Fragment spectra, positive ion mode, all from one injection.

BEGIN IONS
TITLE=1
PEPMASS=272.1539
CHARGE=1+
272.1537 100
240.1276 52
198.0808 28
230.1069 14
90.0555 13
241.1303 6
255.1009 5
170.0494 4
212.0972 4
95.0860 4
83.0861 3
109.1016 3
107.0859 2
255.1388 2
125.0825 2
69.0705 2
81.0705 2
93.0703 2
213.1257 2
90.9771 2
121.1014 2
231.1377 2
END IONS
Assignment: Formula C11H21N5OS, ion [M+H]+. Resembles Methoprotryne (COCCCNc1nc(NC(C)C)nc(SC)n1) but not peak for peak; possibly an isomer. It comes off at 8.6 min.
Assigned peaks: 272.1537: precursor; 240.1276: C10H18N5S+ loss of CH4O; 230.1069: C8H16N5OS+ loss of C3H6; 212.0972: C8H14N5S+ loss of C3H8O; 198.0808: C7H12N5S+ loss of C4H10O; 170.0494: C5H8N5S+ loss of C6H14O; 125.0825: C5H9N4+ loss of C6H13NOS

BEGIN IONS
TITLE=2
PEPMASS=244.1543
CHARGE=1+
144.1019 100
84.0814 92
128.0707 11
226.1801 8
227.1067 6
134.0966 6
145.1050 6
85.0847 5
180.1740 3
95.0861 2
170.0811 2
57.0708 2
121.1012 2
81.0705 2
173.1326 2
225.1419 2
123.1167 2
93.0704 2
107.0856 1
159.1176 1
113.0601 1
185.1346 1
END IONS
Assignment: Ion formula C12H22NO4+; adduct and structure open. Estimated probability 1.00. It comes off at 8.7 min.
Assigned peaks: 144.1019: C7H14NO2+ loss of C5H8O2; 134.0966: C9H12N+ loss of C3H10O4; 128.0707: C6H10NO2+ loss of C6H12O2; 84.0814: C5H10N+ loss of C7H12O4

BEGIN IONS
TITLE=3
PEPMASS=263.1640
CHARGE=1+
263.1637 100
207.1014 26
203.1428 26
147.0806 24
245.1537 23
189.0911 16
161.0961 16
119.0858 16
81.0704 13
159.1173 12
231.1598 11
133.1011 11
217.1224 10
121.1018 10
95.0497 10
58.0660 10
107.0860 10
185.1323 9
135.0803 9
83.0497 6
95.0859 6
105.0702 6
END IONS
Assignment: Ion formula C16H23O3+; adduct and structure open. Estimated probability 1.00. It comes off at 8.7 min.
Assigned peaks: 263.1637: precursor; 245.1537: C16H21O2+ loss of H2O; 217.1224: C14H17O2+ loss of C2H6O; 207.1014: C12H15O3+ loss of C4H8; 203.1428: C14H19O+ loss of C2H4O2; 189.0911: C12H13O2+ loss of C4H10O; 185.1323: C14H17+ loss of C2H6O3; 161.0961: C11H13O+ loss of C5H10O2; 159.1173: C12H15+ loss of C4H8O3; 147.0806: C10H11O+ loss of C6H12O2; 135.0803: C9H11O+ loss of C7H12O2; 133.1011: C10H13+ loss of C6H10O3; 121.1018: C9H13+ loss of C7H10O3; 119.0858: C9H11+ loss of C7H12O3; 107.0860: C8H11+ loss of C8H12O3; 105.0702: C8H9+ loss of C8H14O3; 95.0859: C7H11+ loss of C9H12O3; 95.0497: C6H7O+ loss of C10H16O2; 83.0497: C5H7O+ loss of C11H16O2; 81.0704: C6H9+ loss of C10H14O3

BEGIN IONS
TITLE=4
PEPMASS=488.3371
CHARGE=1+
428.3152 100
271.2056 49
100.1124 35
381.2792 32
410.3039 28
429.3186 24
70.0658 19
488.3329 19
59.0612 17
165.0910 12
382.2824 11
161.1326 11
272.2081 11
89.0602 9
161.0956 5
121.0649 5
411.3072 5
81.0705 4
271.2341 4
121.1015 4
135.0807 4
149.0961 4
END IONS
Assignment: Ion formula C29H46NO5+; adduct and structure open. Estimated probability 1.00. It comes off at 8.8 min.
Assigned peaks: 488.3329: precursor; 428.3152: C27H42NO3+ loss of C2H4O2; 410.3039: C24H42O5+•; 381.2792: C26H37O2+ loss of C3H9NO3; 271.2056: C19H27O+; 165.0910: C10H13O2+; 161.1326: C12H17+; 161.0956: C11H13O+; 149.0961: C10H13O+; 135.0807: C9H11O+; 121.1015: C9H13+; 121.0649: C8H9O+; 100.1124: C6H14N+; 81.0705: C6H9+; 70.0658: C4H8N+

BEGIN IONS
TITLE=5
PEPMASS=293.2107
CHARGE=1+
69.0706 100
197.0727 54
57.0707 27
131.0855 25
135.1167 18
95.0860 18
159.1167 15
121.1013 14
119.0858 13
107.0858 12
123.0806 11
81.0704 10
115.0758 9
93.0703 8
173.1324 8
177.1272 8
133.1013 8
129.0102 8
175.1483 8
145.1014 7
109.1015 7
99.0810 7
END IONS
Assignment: Ion formula C18H29O3+; adduct and structure open. Estimated probability 1.00. It comes off at 8.9 min.
Assigned peaks: 177.1272: C12H17O+ loss of C6H12O2; 175.1483: C13H19+ loss of C5H10O3; 173.1324: C13H17+ loss of C5H12O3; 159.1167: C12H15+ loss of C6H14O3; 145.1014: C11H13+ loss of C7H16O3; 135.1167: C10H15+ loss of C8H14O3; 133.1013: C10H13+ loss of C8H16O3; 131.0855: C10H11+ loss of C8H18O3; 123.0806: C8H11O+ loss of C10H18O2; 121.1013: C9H13+ loss of C9H16O3; 119.0858: C9H11+ loss of C9H18O3; 115.0758: C6H11O2+ loss of C12H18O; 109.1015: C8H13+ loss of C10H16O3; 107.0858: C8H11+ loss of C10H18O3; 99.0810: C6H11O+ loss of C12H18O2; 95.0860: C7H11+ loss of C11H18O3; 93.0703: C7H9+; 81.0704: C6H9+; 69.0706: C5H9+; 57.0707: C4H9+

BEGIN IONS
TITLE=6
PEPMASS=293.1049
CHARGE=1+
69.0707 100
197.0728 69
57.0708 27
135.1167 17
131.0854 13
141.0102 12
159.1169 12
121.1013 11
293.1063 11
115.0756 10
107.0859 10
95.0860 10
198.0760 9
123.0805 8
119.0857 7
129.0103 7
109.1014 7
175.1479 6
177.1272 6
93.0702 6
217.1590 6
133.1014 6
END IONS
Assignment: Climbazole, CC(C)(C)C(=O)C(Oc1ccc(Cl)cc1)n1ccnc1 or a close isomer (C15H17ClN2O2, [M+H]+). Estimated probability 0.99. It comes off at 8.9 min.
Assigned peaks: 293.1063: precursor; 197.0728: C11H14ClO+ loss of C4H4N2O; 177.1272: C12H17O+ loss of C3HClN2O; 159.1169: C12H15+ loss of C3H3ClN2O2; 141.0102: C7H6ClO+ loss of C8H12N2O; 135.1167: C10H15+ loss of C5H3ClN2O2; 133.1014: C10H13+ loss of C5H5ClN2O2; 131.0854: C10H11+ loss of C5H7ClN2O2; 129.0103: C6H6ClO+ loss of C9H12N2O; 123.0805: C8H11O+ loss of C7H7ClN2O; 121.1013: C9H13+ loss of C6H5ClN2O2; 119.0857: C9H11+ loss of C6H7ClN2O2; 115.0756: C6H11O2+ loss of C9H7ClN2; 109.1014: C8H13+ loss of C7H5ClN2O2; 107.0859: C8H11+ loss of C7H7ClN2O2; 95.0860: C7H11+ loss of C8H7ClN2O2; 93.0702: C7H9+; 69.0707: C5H9+; 57.0708: C4H9+
Chance of each structure for C15H17ClN2O2 [M+H]+: Climbazole, CC(C)(C)C(=O)C(Oc1ccc(Cl)cc1)n1ccnc1, p=31%; not listed, p=69%

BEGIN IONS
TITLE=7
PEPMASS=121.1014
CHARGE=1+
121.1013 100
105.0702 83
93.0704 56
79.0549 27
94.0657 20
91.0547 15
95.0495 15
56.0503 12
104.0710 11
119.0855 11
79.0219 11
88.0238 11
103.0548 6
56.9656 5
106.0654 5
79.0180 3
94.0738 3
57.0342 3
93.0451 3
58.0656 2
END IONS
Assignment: Ion formula C9H13+; adduct and structure open. Estimated probability 0.93. It comes off at 8.9 min.
Assigned peaks: 121.1013: precursor; 105.0702: C8H9+ loss of CH4; 93.0704: C7H9+ loss of C2H4; 91.0547: C7H7+ loss of C2H6; 79.0549: C6H7+ loss of C3H6

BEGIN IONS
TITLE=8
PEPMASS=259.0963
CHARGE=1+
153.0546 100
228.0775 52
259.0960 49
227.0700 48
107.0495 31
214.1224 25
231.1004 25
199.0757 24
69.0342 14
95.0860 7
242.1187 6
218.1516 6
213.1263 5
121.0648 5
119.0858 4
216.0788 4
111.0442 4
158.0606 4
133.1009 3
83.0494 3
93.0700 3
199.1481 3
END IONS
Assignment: Ion formula C15H15O4+; adduct and structure open. Estimated probability 0.99. It comes off at 9.0 min.
Assigned peaks: 259.0960: precursor; 228.0775: C14H12O3+•; 227.0700: C14H11O3+ loss of CH4O; 199.0757: C13H11O2+ loss of C2H4O2; 153.0546: C8H9O3+ loss of C7H6O; 121.0648: C8H9O+ loss of C7H6O3; 119.0858: C9H11+ loss of C6H4O4; 107.0495: C7H7O+ loss of C8H8O3; 95.0860: C7H11+ loss of C8H4O4; 69.0342: C4H5O+ loss of C11H10O3

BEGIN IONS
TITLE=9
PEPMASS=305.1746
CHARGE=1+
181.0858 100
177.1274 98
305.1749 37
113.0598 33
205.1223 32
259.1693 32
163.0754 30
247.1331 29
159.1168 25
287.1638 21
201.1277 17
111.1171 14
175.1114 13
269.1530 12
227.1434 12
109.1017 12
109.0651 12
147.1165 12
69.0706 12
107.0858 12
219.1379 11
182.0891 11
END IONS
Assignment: Ion formula C18H25O4+; adduct and structure open. Estimated probability 0.99. It comes off at 9.0 min.
Assigned peaks: 305.1749: precursor; 287.1638: C18H23O3+ loss of H2O; 269.1530: C18H21O2+ loss of 2 H2O; 259.1693: C17H23O2+ loss of CH2O2; 247.1331: C15H19O3+ loss of C3H6O; 227.1434: C16H19O+ loss of C2H6O3; 219.1379: C14H19O2+ loss of C4H6O2; 205.1223: C13H17O2+ loss of C5H8O2; 201.1277: C14H17O+ loss of C4H8O3; 181.0858: C10H13O3+ loss of C8H12O; 177.1274: C12H17O+ loss of C6H8O3; 175.1114: C12H15O+ loss of C6H10O3; 163.0754: C10H11O2+ loss of C8H14O2; 159.1168: C12H15+ loss of C6H10O4; 147.1165: C11H15+ loss of C7H10O4; 113.0598: C6H9O2+ loss of C12H16O2; 111.1171: C8H15+ loss of C10H10O4; 109.1017: C8H13+ loss of C10H12O4; 109.0651: C7H9O+ loss of C11H16O3; 107.0858: C8H11+ loss of C10H14O4; 69.0706: C5H9+

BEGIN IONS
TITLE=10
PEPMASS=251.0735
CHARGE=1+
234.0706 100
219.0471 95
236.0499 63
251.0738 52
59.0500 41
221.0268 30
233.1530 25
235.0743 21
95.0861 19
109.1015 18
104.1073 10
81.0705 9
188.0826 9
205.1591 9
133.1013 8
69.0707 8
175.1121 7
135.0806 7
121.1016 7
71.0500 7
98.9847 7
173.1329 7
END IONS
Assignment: C13H15O3S+; most likely C13H14O3S as [M+H]+. No structure assigned. Estimated probability 0.94. It comes off at 9.1 min.
Assigned peaks: 251.0738: precursor; 236.0499: C12H12O3S+•; 234.0706: C13H14O2S+•; 221.0268: C11H9O3S+ loss of C2H6; 219.0471: C12H11O2S+ loss of CH4O; 175.1121: C12H15O+ loss of CO2S; 135.0806: C9H11O+ loss of C4H4O2S; 133.1013: C10H13+ loss of C3H2O3S; 121.1016: C9H13+ loss of C4H2O3S; 95.0861: C7H11+ loss of C6H4O3S; 81.0705: C6H9+ loss of C7H6O3S; 71.0500: C4H7O+ loss of C9H8O2S; 69.0707: C5H9+ loss of C8H6O3S; 59.0500: C3H7O+ loss of C10H8O2S
Chance of each structure for C13H14O3S [M+H]+: Dichocetide B, COc1cc([S+](C)[O-])c(OC)c2ccccc12, p=34%; not listed, p=66%

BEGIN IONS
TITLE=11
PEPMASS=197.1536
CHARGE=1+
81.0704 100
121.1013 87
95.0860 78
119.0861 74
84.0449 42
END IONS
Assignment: Ion formula C12H21O2+; adduct and structure open. Estimated probability 1.00. It comes off at 9.1 min.
Assigned peaks: 121.1013: C9H13+ loss of C3H8O2; 119.0861: C9H11+ loss of C3H10O2; 95.0860: C7H11+ loss of C5H10O2; 81.0704: C6H9+ loss of C6H12O2

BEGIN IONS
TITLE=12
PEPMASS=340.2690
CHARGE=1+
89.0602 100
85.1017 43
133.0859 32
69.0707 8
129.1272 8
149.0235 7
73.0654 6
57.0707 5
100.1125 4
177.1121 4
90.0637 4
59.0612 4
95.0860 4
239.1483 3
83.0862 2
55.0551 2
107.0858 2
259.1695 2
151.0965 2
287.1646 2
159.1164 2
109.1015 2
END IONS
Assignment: C16H38NO6+; most likely C16H34O6 as [M+NH4]+. No structure assigned. Likely class: Organooxygen compounds. Estimated probability 0.97. It comes off at 9.3 min.
Assigned peaks: 133.0859: C6H13O3+; 129.1272: C8H17O+; 89.0602: C4H9O2+; 85.1017: C6H13+; 73.0654: C4H9O+; 69.0707: C5H9+; 57.0707: C4H9+
Chance of each structure for C16H34O6 [M+NH4]+: 2-[2-[2-[2-(2-hexoxyethoxy)ethoxy]ethoxy]ethoxy]ethanol, CCCCCCOCCOCCOCCOCCOCCO, p=30%; CC(C)CCCOCCOCCOCCOCCOCCO, p=12%; CCC(C)CCOCCOCCOCCOCCOCCO, p=11%; not listed, p=47%

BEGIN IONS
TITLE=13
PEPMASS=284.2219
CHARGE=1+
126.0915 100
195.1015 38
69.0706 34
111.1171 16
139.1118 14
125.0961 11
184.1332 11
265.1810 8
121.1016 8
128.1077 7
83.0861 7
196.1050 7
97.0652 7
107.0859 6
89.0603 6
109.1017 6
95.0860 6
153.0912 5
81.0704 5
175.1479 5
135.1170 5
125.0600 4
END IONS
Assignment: Ion formula C16H30NO3+; adduct and structure open. Estimated probability 0.99. It comes off at 9.3 min.
Assigned peaks: 184.1332: C10H18NO2+ loss of C6H12O; 175.1479: C13H19+ loss of C3H11NO3; 153.0912: C9H13O2+ loss of C7H17NO; 139.1118: C9H15O+ loss of C7H15NO2; 135.1170: C10H15+ loss of C6H15NO3; 128.1077: C7H14NO+ loss of C9H16O2; 126.0915: C7H12NO+ loss of C9H18O2; 125.0961: C8H13O+ loss of C8H17NO2; 125.0600: C7H9O2+ loss of C9H21NO; 121.1016: C9H13+ loss of C7H17NO3; 111.1171: C8H15+ loss of C8H15NO3; 109.1017: C8H13+ loss of C8H17NO3; 107.0859: C8H11+ loss of C8H19NO3; 97.0652: C6H9O+ loss of C10H21NO2; 95.0860: C7H11+ loss of C9H19NO3; 83.0861: C6H11+; 81.0704: C6H9+; 69.0706: C5H9+

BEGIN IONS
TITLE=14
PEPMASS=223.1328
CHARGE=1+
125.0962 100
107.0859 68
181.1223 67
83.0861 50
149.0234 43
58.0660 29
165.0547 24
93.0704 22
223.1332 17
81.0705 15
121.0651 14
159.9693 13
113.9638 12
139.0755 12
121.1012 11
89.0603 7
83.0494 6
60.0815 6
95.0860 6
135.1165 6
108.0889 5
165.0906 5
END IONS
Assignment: Ion formula C13H19O3+; adduct and structure open. Estimated probability 0.99. It comes off at 9.4 min.
Assigned peaks: 223.1332: precursor; 181.1223: C11H17O2+ loss of C2H2O; 165.0906: C10H13O2+ loss of C3H6O; 165.0547: C9H9O3+ loss of C4H10; 139.0755: C8H11O2+ loss of C5H8O; 135.1165: C10H15+ loss of C3H4O3; 125.0962: C8H13O+ loss of C5H6O2; 121.1012: C9H13+ loss of C4H6O3; 121.0651: C8H9O+ loss of C5H10O2; 107.0859: C8H11+ loss of C5H8O3; 95.0860: C7H11+ loss of C6H8O3; 93.0704: C7H9+ loss of C6H10O3; 83.0861: C6H11+ loss of C7H8O3; 83.0494: C5H7O+ loss of C8H12O2; 81.0705: C6H9+ loss of C7H10O3

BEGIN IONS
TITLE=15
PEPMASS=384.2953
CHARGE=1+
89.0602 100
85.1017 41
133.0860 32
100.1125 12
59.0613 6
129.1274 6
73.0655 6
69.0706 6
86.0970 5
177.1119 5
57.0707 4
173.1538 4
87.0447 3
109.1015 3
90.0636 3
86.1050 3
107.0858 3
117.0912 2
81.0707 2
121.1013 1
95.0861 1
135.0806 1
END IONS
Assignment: C18H42NO7+; most likely C18H38O7 as [M+NH4]+. No structure assigned. Estimated probability 0.97. It comes off at 9.4 min.
Assigned peaks: 177.1119: C8H17O4+; 133.0860: C6H13O3+; 129.1274: C8H17O+; 89.0602: C4H9O2+; 85.1017: C6H13+; 73.0655: C4H9O+; 69.0706: C5H9+
Chance of each structure for C18H38O7 [M+NH4]+: CCCCCCOCCOCCOCCOCCOCCOCCO, p=16%; CCC(C)CCOCCOCCOCCOCCOCCOCCO, p=10%; CC(C)CCCOCCOCCOCCOCCOCCOCCO (in silico), p=4%; not listed, p=70%

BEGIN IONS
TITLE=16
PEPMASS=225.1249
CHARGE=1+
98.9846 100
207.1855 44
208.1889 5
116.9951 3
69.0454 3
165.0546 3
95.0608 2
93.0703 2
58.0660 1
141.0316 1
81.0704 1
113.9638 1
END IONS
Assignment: C9H22O4P+; most likely C9H21O4P as [M+H]+. No structure assigned. Estimated probability 0.97. It comes off at 9.5 min.
Assigned peaks: 98.9846: H4O4P+ loss of C9H18

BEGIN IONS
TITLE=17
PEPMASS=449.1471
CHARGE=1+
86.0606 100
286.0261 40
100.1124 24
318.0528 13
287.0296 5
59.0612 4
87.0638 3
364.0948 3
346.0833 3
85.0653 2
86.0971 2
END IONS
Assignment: C22H26ClN2O6+; most likely C22H25ClN2O6 as [M+H]+. No structure assigned. Estimated probability 0.94. It comes off at 9.5 min.
Assigned peaks: 318.0528: C16H13ClNO4+ loss of C6H13NO2; 286.0261: C15H9ClNO3+ loss of C7H17NO3; 100.1124: C6H14N+; 86.0606: C4H8NO+; 59.0612: C2H7N2+
Chance of each structure for C22H25ClN2O6 [M+H]+: CCOC(=O)c1c(COCCNC(C)=O)nc(C)c(C(=O)OC)c1-c1ccccc1Cl (in silico), p=20%; not listed, p=80%

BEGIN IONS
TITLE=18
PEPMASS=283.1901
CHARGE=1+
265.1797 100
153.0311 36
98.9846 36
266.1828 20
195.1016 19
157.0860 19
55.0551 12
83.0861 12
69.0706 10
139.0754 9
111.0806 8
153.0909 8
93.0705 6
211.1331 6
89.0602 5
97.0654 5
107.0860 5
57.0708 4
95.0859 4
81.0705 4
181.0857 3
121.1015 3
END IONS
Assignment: C16H27O4+; most likely C16H26O4 as [M+H]+. No structure assigned. Estimated probability 0.99. It comes off at 9.8 min.
Assigned peaks: 265.1797: C16H25O3+ loss of H2O; 211.1331: C12H19O3+ loss of C4H8O; 195.1016: C11H15O3+ loss of C5H12O; 157.0860: C8H13O3+ loss of C8H14O; 153.0909: C9H13O2+ loss of C7H14O2; 139.0754: C8H11O2+ loss of C8H16O2; 111.0806: C7H11O+ loss of C9H16O3; 107.0860: C8H11+ loss of C8H16O4; 97.0654: C6H9O+ loss of C10H18O3; 93.0705: C7H9+ loss of C9H18O4; 83.0861: C6H11+; 69.0706: C5H9+; 55.0551: C4H7+

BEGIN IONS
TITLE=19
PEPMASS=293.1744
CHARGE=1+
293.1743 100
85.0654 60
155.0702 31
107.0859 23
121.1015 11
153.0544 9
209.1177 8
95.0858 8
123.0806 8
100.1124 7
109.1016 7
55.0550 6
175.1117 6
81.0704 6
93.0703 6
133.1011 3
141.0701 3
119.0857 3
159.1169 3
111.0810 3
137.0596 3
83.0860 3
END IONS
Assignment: Ion formula C17H25O4+; adduct and structure open. Estimated probability 1.00. It comes off at 9.9 min.
Assigned peaks: 293.1743: precursor; 209.1177: C12H17O3+ loss of C5H8O; 175.1117: C12H15O+ loss of C5H10O3; 159.1169: C12H15+ loss of C5H10O4; 155.0702: C8H11O3+ loss of C9H14O; 153.0544: C8H9O3+ loss of C9H16O; 141.0701: C11H9+ loss of C6H16O4; 137.0596: C8H9O2+ loss of C9H16O2; 133.1011: C10H13+ loss of C7H12O4; 123.0806: C8H11O+ loss of C9H14O3; 121.1015: C9H13+ loss of C8H12O4; 119.0857: C9H11+ loss of C8H14O4; 111.0810: C7H11O+ loss of C10H14O3; 109.1016: C8H13+ loss of C9H12O4; 107.0859: C8H11+ loss of C9H14O4; 95.0858: C7H11+ loss of C10H14O4; 93.0703: C7H9+; 85.0654: C5H9O+; 83.0860: C6H11+; 81.0704: C6H9+; 55.0550: C4H7+

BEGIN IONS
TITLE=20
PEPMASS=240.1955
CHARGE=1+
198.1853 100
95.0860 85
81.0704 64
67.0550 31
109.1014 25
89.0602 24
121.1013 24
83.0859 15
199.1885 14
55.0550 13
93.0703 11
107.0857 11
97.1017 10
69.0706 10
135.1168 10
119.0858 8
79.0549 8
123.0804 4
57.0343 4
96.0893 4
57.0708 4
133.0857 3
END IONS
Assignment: Ion formula C14H26NO2+; adduct and structure open. Estimated probability 0.99. It comes off at 10.0 min.
Assigned peaks: 198.1853: C12H24NO+ loss of C2H2O; 135.1168: C10H15+ loss of C4H11NO2; 123.0804: C8H11O+ loss of C6H15NO; 121.1013: C9H13+ loss of C5H13NO2; 119.0858: C9H11+ loss of C5H15NO2; 109.1014: C8H13+ loss of C6H13NO2; 107.0857: C8H11+ loss of C6H15NO2; 97.1017: C7H13+ loss of C7H13NO2; 95.0860: C7H11+ loss of C7H15NO2; 93.0703: C7H9+ loss of C7H17NO2; 83.0859: C6H11+ loss of C8H15NO2; 81.0704: C6H9+ loss of C8H17NO2; 79.0549: C6H7+ loss of C8H19NO2; 69.0706: C5H9+ loss of C9H17NO2; 67.0550: C5H7+ loss of C9H19NO2; 57.0343: C3H5O+ loss of C11H21NO; 55.0550: C4H7+ loss of C10H19NO2

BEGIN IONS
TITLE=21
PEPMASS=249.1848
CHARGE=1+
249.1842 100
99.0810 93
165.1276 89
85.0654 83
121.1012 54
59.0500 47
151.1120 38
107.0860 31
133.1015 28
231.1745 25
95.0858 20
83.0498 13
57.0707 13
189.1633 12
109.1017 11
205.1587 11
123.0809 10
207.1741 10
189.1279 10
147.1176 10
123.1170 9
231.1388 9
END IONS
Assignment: Ion formula C16H25O2+; adduct and structure open. Estimated probability 1.00. It comes off at 10.2 min.
Assigned peaks: 249.1842: precursor; 231.1745: C16H23O+ loss of H2O; 207.1741: C14H23O+ loss of C2H2O; 205.1587: C14H21O+ loss of C2H4O; 189.1633: C14H21+ loss of C2H4O2; 189.1279: C13H17O+ loss of C3H8O; 165.1276: C11H17O+ loss of C5H8O; 151.1120: C10H15O+ loss of C6H10O; 147.1176: C11H15+ loss of C5H10O2; 133.1015: C10H13+ loss of C6H12O2; 123.1170: C9H15+ loss of C7H10O2; 123.0809: C8H11O+ loss of C8H14O; 121.1012: C9H13+ loss of C7H12O2; 109.1017: C8H13+ loss of C8H12O2; 107.0860: C8H11+ loss of C8H14O2; 99.0810: C6H11O+ loss of C10H14O; 95.0858: C7H11+ loss of C9H14O2; 85.0654: C5H9O+ loss of C11H16O; 83.0498: C5H7O+ loss of C11H18O; 59.0500: C3H7O+ loss of C13H18O; 57.0707: C4H9+ loss of C12H16O2

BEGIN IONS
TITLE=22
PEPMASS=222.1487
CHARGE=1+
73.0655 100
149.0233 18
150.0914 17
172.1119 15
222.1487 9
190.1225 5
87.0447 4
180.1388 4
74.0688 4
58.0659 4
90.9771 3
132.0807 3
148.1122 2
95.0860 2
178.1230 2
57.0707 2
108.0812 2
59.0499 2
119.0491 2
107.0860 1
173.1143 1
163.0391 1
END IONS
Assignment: Ion formula C13H20NO2+; adduct and structure open. Estimated probability 0.95. It comes off at 10.3 min.
Assigned peaks: 222.1487: precursor; 190.1225: C12H16NO+ loss of CH4O; 180.1388: C11H18NO+ loss of C2H2O; 172.1119: C12H14N+ loss of CH6O2; 150.0914: C9H12NO+ loss of C4H8O; 87.0447: C4H7O2+ loss of C9H13N; 73.0655: C4H9O+ loss of C9H11NO

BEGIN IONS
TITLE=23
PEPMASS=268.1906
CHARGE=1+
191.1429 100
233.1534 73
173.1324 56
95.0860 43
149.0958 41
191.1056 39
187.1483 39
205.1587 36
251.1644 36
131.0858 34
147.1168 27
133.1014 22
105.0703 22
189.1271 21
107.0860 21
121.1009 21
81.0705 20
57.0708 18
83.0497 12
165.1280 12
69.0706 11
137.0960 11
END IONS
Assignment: C15H26NO3+; most likely C15H22O3 as [M+NH4]+. No structure assigned. Estimated probability 0.97. It comes off at 10.3 min.
Assigned peaks: 251.1644: C15H23O3+ loss of NH3; 233.1534: C15H21O2+ loss of H2O + NH3; 205.1587: C14H21O+ loss of CH5NO2; 191.1429: C13H19O+ loss of C2H7NO2; 189.1271: C13H17O+ loss of C2H9NO2; 187.1483: C14H19+ loss of CH7NO3; 173.1324: C13H17+ loss of C2H9NO3; 165.1280: C11H17O+ loss of C4H9NO2; 149.0958: C10H13O+ loss of C5H13NO2; 147.1168: C11H15+ loss of C4H11NO3; 137.0960: C9H13O+ loss of C6H13NO2; 133.1014: C10H13+ loss of C5H13NO3; 131.0858: C10H11+ loss of C5H15NO3; 121.1009: C9H13+ loss of C6H13NO3; 107.0860: C8H11+ loss of C7H15NO3; 105.0703: C8H9+ loss of C7H17NO3; 95.0860: C7H11+ loss of C8H15NO3; 83.0497: C5H7O+ loss of C10H19NO2; 81.0705: C6H9+ loss of C9H17NO3; 69.0706: C5H9+ loss of C10H17NO3; 57.0708: C4H9+

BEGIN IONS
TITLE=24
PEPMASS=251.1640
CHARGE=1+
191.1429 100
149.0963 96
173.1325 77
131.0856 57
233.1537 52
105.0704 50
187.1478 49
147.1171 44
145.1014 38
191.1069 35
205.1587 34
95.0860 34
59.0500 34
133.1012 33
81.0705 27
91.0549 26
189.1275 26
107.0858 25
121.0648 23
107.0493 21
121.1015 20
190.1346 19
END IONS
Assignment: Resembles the [M+H-H2O]+ spectrum of 5-hydroxyculmorin (CC1(C)C(O)CCC2(C)C3C(O)CC2(C)C(O)C31, m/z 237.1849); the precursor differs by +O -H2. Ion formula C15H23O3+. The scaffold is a hypothesis. Co-elutes with scan 23, which gives this ion as a fragment: possibly formed in the source. It comes off at 10.4 min.
Assigned peaks: 233.1537: C15H21O2+ loss of H2O; 205.1587: C14H21O+ loss of CH2O2; 191.1429: C13H19O+ loss of C2H4O2; 191.1069: C12H15O2+ loss of C3H8O; 189.1275: C13H17O+ loss of C2H6O2; 173.1325: C13H17+ loss of C2H6O3; 149.0963: C10H13O+ loss of C5H10O2; 147.1171: C11H15+ loss of C4H8O3; 145.1014: C11H13+ loss of C4H10O3; 133.1012: C10H13+ loss of C5H10O3; 131.0856: C10H11+ loss of C5H12O3; 121.1015: C9H13+ loss of C6H10O3; 121.0648: C8H9O+ loss of C7H14O2; 107.0858: C8H11+ loss of C7H12O3; 107.0493: C7H7O+ loss of C8H16O2; 105.0704: C8H9+ loss of C7H14O3; 95.0860: C7H11+ loss of C8H12O3; 91.0549: C7H7+ loss of C8H16O3; 81.0705: C6H9+ loss of C9H14O3; 59.0500: C3H7O+ loss of C12H16O2

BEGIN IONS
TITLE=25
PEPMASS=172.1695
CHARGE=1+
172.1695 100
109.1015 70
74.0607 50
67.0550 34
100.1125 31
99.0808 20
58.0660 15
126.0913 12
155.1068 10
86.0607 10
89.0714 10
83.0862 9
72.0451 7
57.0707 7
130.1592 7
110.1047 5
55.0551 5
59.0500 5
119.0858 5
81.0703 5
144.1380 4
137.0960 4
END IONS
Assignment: C10H22NO+; most likely C10H21NO as [M+H]+. No structure assigned. Estimated probability 0.94. It comes off at 10.5 min.
Assigned peaks: 172.1695: precursor; 144.1380: C8H18NO+ loss of C2H4; 130.1592: C8H20N+ loss of C2H2O; 109.1015: C8H13+ loss of C2H9NO; 100.1125: C6H14N+ loss of C4H8O; 99.0808: C6H11O+ loss of C4H11N; 86.0607: C4H8NO+ loss of C6H14; 83.0862: C6H11+ loss of C4H11NO; 81.0703: C6H9+ loss of C4H13NO; 74.0607: C3H8NO+ loss of C7H14; 72.0451: C3H6NO+ loss of C7H16; 67.0550: C5H7+ loss of C5H15NO; 59.0500: C3H7O+ loss of C7H15N; 58.0660: C3H8N+ loss of C7H14O; 57.0707: C4H9+ loss of C6H13NO; 55.0551: C4H7+ loss of C6H15NO

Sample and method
Species named by the depositors: Water
Material: river water passive sampler extract
Method: in-house method, reversed-phase LC-HRMS
